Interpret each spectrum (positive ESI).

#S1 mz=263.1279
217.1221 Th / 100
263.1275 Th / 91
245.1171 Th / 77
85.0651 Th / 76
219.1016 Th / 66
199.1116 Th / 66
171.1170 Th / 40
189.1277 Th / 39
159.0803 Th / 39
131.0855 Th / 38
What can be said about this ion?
[M+H]+ of C15H18O4; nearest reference CC1C(=O)OC2C3=C(CO)C(=O)C=CC3(C)CCC12, or a close isomer. Retention time: 2.9 min.
Assigned peaks: 131.0855 C10H11+ | 159.0803 C11H11O+ | 171.1170 C13H15+ loss of C2H4O4 | 189.1277 C13H17O+ loss of C2H2O3 | 199.1116 C14H15O+ loss of CH2O2 + H2O | 217.1221 C14H17O2+ loss of CH2O2 | 245.1171 C15H17O3+ loss of H2O | 263.1275 C15H19O4+ (precursor)

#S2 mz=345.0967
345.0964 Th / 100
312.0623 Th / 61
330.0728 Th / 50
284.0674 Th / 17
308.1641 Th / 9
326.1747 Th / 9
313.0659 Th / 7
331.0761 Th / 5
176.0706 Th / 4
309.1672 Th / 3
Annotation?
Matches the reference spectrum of Eupatorin. Formula C18H16O7, ion [M+H]+, structure COc1ccc(-c2cc(=O)c3c(O)c(OC)c(OC)cc3o2)cc1O. Stereochemistry is not determined. Class: Phenylpropanoids and polyketides > Flavonoids. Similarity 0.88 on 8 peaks. Retention time: 3.9 min.
Assigned peaks: 284.0674 C16H12O5+• | 312.0623 C17H12O6+• | 330.0728 C17H14O7+• | 345.0964 C18H17O7+ (precursor)

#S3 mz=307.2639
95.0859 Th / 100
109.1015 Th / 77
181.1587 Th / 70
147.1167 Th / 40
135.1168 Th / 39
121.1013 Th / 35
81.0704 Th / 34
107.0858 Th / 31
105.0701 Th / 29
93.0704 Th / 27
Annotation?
C20H34O2, [M+H]+: FA 20:3 or an isomer (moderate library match). The isomer FA 18:3 ethyl ester fits about as well. (fatty acid). Retention time: 5.9 min.
Assigned peaks: 81.0704 C6H9+ | 93.0704 C7H9+ | 95.0859 C7H11+ | 105.0701 C8H9+ | 107.0858 C8H11+ | 109.1015 C8H13+

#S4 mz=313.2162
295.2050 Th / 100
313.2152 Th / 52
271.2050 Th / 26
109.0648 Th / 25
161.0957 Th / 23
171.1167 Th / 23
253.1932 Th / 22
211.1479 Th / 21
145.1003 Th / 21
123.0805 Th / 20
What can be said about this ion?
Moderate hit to dydrogesterone, CC(=O)C1CCC2C3C=CC4=CC(=O)CCC4(C)C3CCC12C; C21H28O2 as [M+H]+. The formula is firmer than the structure. Ambiguous: CC(=O)C1CCC2C3=CC=C4CC(=O)CCC4(C)C3CCC12C fits too. Retention time: 4.0 min.
Assigned peaks: 109.0648 C7H9O+ | 123.0805 C8H11O+ | 145.1003 C11H13+ | 161.0957 C11H13O+ | 171.1167 C13H15+ | 211.1479 C16H19+ | 271.2050 C19H27O+ loss of C2H2O | 295.2050 C21H27O+ loss of H2O | 313.2152 C21H29O2+ (precursor)

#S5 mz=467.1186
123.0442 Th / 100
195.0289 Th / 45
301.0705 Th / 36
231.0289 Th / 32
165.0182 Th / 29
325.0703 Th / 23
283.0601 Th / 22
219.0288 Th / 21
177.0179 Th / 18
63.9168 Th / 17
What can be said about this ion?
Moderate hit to Ulmoside A, C1(O)C(O)C(CO)OC(c2c(O)cc3c(c2O)C(=O)C(O)C(c2ccc(O)c(O)c2)O3)C1O; C21H22O12 as [M+H]+. The formula is firmer than the structure. Ambiguous: O=C1C(O)c2c(cc(O)c(C3OC(CO)C(O)C(O)C3O)c2O)OC1c1ccc(O)c(O)c1 fits too. Compound class: Phenylpropanoids and polyketides / Flavonoids. Retention time: 1.0 min.
Assigned peaks: 123.0442 C7H7O2+ | 165.0182 C8H5O4+ | 177.0179 C9H5O4+ | 195.0289 C9H7O5+ | 219.0288 C11H7O5+ | 231.0289 C12H7O5+ | 283.0601 C16H11O5+ | 301.0705 C16H13O6+ | 325.0703 C18H13O6+

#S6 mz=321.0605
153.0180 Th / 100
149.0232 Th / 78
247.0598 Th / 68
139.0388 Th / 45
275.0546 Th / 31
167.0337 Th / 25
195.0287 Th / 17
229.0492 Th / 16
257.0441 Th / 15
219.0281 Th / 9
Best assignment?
Formula C15H12O8, ion [M+H]+. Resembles Dihydromyricetin (O=C1C(O)c2c(O)cc(O)cc2OC1c1cc(O)c(O)c(O)c1) but not peak for peak; possibly an isomer. Retention time: 1.4 min.
Assigned peaks: 139.0388 C7H7O3+ | 149.0232 C8H5O3+ | 153.0180 C7H5O4+ | 167.0337 C8H7O4+ | 195.0287 C9H7O5+ | 229.0492 C13H9O4+ loss of C2H4O4 | 247.0598 C13H11O5+ loss of C2H2O3 | 257.0441 C14H9O5+ loss of CH2O2 + H2O | 275.0546 C14H11O6+ loss of CH2O2

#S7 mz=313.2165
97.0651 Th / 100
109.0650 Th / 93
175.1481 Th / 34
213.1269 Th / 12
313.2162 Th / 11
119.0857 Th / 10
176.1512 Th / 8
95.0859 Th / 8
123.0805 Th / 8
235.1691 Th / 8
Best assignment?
[M+H]+ of 16-dehydroprogesterone (C21H28O2); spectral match. CC(=O)C1=CCC2C3CC=C4CC(=O)CCC4(C)C3CCC12C The isomer CC(=O)C1=CCC2C3CCC4=CC(=O)CCC4(C)C3CCC12C fits about as well. Retention time: 5.2 min.
Assigned peaks: 95.0859 C7H11+ | 97.0651 C6H9O+ | 109.0650 C7H9O+ | 119.0857 C9H11+ | 123.0805 C8H11O+ | 175.1481 C13H19+ | 313.2162 C21H29O2+ (precursor)

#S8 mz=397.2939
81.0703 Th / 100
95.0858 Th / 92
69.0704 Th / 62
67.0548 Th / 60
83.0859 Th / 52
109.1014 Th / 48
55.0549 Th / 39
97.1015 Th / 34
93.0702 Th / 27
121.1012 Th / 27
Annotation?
Tentative: Radiclonic acid (C23H40O5, [M+H]+), C(C(C)CC)C(C)CC(CO)CC(C)C=C(C)C=C(CC(C)C(=O)O)C(=O)O, or a close isomer. Chain, branch and double-bond positions are not determined. Retention time: 6.5 min.
Assigned peaks: 55.0549 C4H7+ | 67.0548 C5H7+ | 69.0704 C5H9+ | 81.0703 C6H9+ | 83.0859 C6H11+ | 93.0702 C7H9+ | 95.0858 C7H11+ | 97.1015 C7H13+ | 109.1014 C8H13+

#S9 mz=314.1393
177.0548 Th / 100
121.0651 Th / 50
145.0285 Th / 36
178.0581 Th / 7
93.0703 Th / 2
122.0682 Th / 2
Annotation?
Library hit: feruloyltyramine; C18H19NO4; [M+H]+; COc1cc(C=CC(=O)NCCc2ccc(O)cc2)ccc1O. Retention time: 2.7 min.
Assigned peaks: 93.0703 C7H9+ | 121.0651 C8H9O+ (piece *CCc1ccc(O)cc1) | 145.0285 C9H5O2+ | 177.0548 C10H9O3+ feruloyl acylium

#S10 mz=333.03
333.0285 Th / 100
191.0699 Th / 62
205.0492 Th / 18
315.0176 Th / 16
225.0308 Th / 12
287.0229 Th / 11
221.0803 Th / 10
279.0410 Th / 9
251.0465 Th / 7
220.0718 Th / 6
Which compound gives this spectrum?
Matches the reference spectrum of 3-(3,3-dichloro-2-hydroxypropyl)-6,8-dimethoxyisochromen-1-one. Formula C14H14Cl2O5, ion [M+H]+, structure COc1cc(OC)c2c(=O)oc(CC(O)C(Cl)Cl)cc2c1. Belongs to Phenylpropanoids and polyketides > Isocoumarins and derivatives. Retention time: 3.5 min.
Assigned peaks: 191.0699 C11H11O3+ | 205.0492 C11H9O4+ (piece *c1cc2cc(OC)cc(OC)c2c(=O)o1) | 221.0803 C12H13O4+ (piece *Cc1cc2cc(OC)cc(OC)c2c(=O)o1) | 225.0308 C11H10ClO3+ | 251.0465 C13H12ClO3+ loss of CH3ClO2 | 287.0229 C13H13Cl2O3+ loss of CH2O2 | 315.0176 C14H13Cl2O4+ loss of H2O | 333.0285 C14H15Cl2O5+ (precursor)

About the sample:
Organism: Euphorbiaceae
Instrument: Q-Exactive Plus
Preparation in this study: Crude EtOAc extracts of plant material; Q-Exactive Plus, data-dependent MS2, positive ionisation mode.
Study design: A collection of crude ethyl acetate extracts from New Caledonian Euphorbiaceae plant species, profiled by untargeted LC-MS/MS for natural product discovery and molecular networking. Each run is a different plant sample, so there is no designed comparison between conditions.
Method: Q-Exactive Plus, ddMS2, positive mode
Setting: New Caledonia
Extract: ethyl acetate
Material: plant crude extract
Title: New Caledonian Euphorbiaceae part1
